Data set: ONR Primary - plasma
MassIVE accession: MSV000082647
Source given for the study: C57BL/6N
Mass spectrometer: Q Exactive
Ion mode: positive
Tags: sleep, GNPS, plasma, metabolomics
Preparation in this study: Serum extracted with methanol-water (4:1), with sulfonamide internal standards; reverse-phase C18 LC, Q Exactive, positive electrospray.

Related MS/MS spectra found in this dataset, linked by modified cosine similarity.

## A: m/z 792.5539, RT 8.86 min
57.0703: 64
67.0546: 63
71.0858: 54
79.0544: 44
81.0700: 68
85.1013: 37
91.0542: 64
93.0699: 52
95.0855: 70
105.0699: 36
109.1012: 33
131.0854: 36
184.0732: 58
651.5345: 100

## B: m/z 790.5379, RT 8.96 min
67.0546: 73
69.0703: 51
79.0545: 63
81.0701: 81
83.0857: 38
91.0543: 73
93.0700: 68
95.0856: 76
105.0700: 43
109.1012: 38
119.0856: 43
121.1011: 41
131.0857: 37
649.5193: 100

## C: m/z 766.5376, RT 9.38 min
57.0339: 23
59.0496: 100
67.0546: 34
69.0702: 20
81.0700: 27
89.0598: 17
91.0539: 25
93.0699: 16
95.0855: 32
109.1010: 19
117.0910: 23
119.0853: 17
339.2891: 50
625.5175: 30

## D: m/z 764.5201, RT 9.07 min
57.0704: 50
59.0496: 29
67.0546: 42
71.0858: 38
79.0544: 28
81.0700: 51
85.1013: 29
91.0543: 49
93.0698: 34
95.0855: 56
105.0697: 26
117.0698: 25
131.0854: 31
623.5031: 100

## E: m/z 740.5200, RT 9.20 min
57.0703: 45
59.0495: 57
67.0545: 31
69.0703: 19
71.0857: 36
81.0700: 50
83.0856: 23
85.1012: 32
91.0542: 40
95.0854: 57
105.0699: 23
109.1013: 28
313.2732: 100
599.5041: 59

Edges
D - E: 24.0001 (+C2)
C - E: 26.0176 (+C2H2)
A - D: 28.0338 (+C2H4)
B - D: 26.0178 (+C2H2)

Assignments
E: phosphatidylethanolamine; PE 36:4; C41H74NO8P; [M+H]+.
D: Lipid: PE 38:6 (C43H74NO8P, [M+H]+).
C: [M+H]+ of PE 38:5, C43H76NO8P.
A: Ion formula C45H79NO8P+; adduct and structure open. Class: Glycerophospholipids.
B: PE 40:7, C45H76NO8P, [M+H]+; phosphatidylethanolamine by its class-specific fragments.
